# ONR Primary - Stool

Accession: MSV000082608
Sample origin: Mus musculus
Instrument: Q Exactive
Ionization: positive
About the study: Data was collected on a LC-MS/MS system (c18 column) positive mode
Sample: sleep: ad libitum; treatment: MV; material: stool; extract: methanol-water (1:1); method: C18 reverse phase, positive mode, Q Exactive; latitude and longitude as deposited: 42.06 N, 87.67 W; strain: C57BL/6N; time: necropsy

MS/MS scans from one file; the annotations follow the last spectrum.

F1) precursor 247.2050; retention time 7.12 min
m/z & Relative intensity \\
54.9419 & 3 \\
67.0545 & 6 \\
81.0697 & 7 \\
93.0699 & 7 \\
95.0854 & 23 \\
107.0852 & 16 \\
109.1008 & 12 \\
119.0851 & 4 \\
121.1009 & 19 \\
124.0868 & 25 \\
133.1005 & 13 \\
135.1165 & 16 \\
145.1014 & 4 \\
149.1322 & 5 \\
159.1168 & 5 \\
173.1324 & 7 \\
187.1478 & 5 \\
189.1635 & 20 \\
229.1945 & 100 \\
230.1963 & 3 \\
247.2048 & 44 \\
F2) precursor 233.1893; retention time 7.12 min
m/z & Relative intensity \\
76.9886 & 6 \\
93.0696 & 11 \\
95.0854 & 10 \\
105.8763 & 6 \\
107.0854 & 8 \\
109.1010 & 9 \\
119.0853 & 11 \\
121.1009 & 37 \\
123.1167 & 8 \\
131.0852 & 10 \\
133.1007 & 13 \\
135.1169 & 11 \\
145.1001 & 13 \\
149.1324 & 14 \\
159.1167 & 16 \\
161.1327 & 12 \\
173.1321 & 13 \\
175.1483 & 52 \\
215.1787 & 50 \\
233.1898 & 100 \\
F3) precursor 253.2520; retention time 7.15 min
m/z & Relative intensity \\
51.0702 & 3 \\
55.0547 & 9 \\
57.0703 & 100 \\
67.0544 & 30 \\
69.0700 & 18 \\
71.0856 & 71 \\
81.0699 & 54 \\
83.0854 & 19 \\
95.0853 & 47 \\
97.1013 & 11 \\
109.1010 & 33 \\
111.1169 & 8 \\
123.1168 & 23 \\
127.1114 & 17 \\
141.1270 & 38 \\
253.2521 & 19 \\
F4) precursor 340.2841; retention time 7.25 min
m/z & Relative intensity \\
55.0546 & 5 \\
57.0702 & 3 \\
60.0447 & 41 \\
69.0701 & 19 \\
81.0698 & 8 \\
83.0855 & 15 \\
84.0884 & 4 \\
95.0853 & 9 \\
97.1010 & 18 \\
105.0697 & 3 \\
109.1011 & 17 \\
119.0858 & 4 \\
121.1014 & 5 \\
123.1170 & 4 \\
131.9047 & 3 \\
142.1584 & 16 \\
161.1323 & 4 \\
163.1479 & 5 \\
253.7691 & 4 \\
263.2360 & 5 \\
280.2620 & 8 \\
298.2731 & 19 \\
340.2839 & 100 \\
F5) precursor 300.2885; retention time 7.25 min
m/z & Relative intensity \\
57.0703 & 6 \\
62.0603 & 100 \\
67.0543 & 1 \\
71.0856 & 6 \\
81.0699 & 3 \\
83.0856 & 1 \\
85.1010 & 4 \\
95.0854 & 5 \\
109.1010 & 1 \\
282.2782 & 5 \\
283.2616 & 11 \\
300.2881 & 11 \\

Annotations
F1 (247.2050): The ion is C17H27O+.
Ranked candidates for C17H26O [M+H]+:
  CC(=O)CC1(C)C2CC3(CC=C2C)C(C)CCC13, p=0.13
  CCC=CCC=CCC=CCC=CCCC(C)=O (in silico), p=0.03
  something else, p=0.84
Peak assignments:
  247.2048 C17H27O+ (precursor)
  229.1945 C17H25+ (loss of H2O)
  189.1635 C14H21+ (loss of C3H6O)
  187.1478 C14H19+ (loss of C3H8O)
  173.1324 C13H17+ (loss of C4H10O)
  159.1168 C12H15+ (loss of C5H12O)
  149.1322 C11H17+ (loss of C6H10O)
  145.1014 C11H13+ (loss of C6H14O)
  135.1165 C10H15+ (loss of C7H12O)
  133.1005 C10H13+ (loss of C7H14O)
  121.1009 C9H13+ (loss of C8H14O)
  119.0851 C9H11+ (loss of C8H16O)
  109.1008 C8H13+ (loss of C9H14O)
  107.0852 C8H11+ (loss of C9H16O)
  95.0854 C7H11+ (loss of C10H16O)
  93.0699 C7H9+ (loss of C10H18O)
  81.0697 C6H9+ (loss of C11H18O)
  67.0545 C5H7+ (loss of C12H20O)
F2 (233.1893): The ion is C16H25O+. Estimated probability 1.00.
Peak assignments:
  233.1898 C16H25O+ (precursor)
  215.1787 C16H23+ (loss of H2O)
  175.1483 C13H19+ (loss of C3H6O)
  173.1321 C13H17+ (loss of C3H8O)
  161.1327 C12H17+ (loss of C4H8O)
  159.1167 C12H15+ (loss of C4H10O)
  149.1324 C11H17+ (loss of C5H8O)
  145.1001 C11H13+ (loss of C5H12O)
  135.1169 C10H15+ (loss of C6H10O)
  133.1007 C10H13+ (loss of C6H12O)
  131.0852 C10H11+ (loss of C6H14O)
  123.1167 C9H15+ (loss of C7H10O)
  121.1009 C9H13+ (loss of C7H12O)
  119.0853 C9H11+ (loss of C7H14O)
  109.1010 C8H13+ (loss of C8H12O)
  107.0854 C8H11+ (loss of C8H14O)
  95.0854 C7H11+ (loss of C9H14O)
  93.0696 C7H9+ (loss of C9H16O)
F3 (253.2520): The ion is C17H33O+. Class: Fatty Acyls. Estimated probability 1.00.
Peak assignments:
  253.2521 C17H33O+ (precursor)
  141.1270 C9H17O+ (loss of C8H16)
  127.1114 C8H15O+ (loss of C9H18)
  123.1168 C9H15+ (loss of C8H18O)
  111.1169 C8H15+ (loss of C9H18O)
  109.1010 C8H13+ (loss of C9H20O)
  97.1013 C7H13+ (loss of C10H20O)
  95.0853 C7H11+ (loss of C10H22O)
  83.0854 C6H11+ (loss of C11H22O)
  81.0699 C6H9+ (loss of C11H24O)
  71.0856 C5H11+ (loss of C12H22O)
  69.0700 C5H9+ (loss of C12H24O)
  67.0544 C5H7+ (loss of C12H26O)
  57.0703 C4H9+ (loss of C13H24O)
  55.0547 C4H7+ (loss of C13H26O)
F4 (340.2841): The ion is C20H38NO3+.
Peak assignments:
  340.2839 C20H38NO3+ (precursor)
  298.2731 C18H36NO2+ (loss of C2H2O)
  280.2620 C18H34NO+ (loss of C2H4O2)
  263.2360 C18H31O+ (loss of C2H7NO2)
  163.1479 C12H19+ (loss of C8H19NO3)
  161.1323 C12H17+ (loss of C8H21NO3)
  142.1584 C9H20N+ (loss of C11H18O3)
  123.1170 C9H15+
  121.1014 C9H13+
  119.0858 C9H11+
  109.1011 C8H13+
  105.0697 C8H9+
  97.1010 C7H13+
  95.0853 C7H11+
  83.0855 C6H11+
  81.0698 C6H9+
  69.0701 C5H9+
  60.0447 C2H6NO+
  57.0702 C4H9+
  55.0546 C4H7+
F5 (300.2885): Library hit: Palmitoylethanolamide; C18H37NO2; [M+H]+; CCCCCCCCCCCCCCCC(=O)NCCO. Lipid shorthand: NAE 16:0. Chain isomers are possible. (Organic acids and derivatives > Carboximidic acids and derivatives).
Peak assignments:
  300.2881 C18H38NO2+ (precursor)
  283.2616 C18H35O2+ (loss of NH3)
  282.2782 C18H36NO+ (loss of H2O)
  109.1010 C8H13+ (loss of C10H25NO2)
  95.0854 C7H11+
  85.1010 C6H13+
  83.0856 C6H11+
  81.0699 C6H9+
  71.0856 C5H11+
  67.0543 C5H7+
  62.0603 C2H8NO+
  57.0703 C4H9+
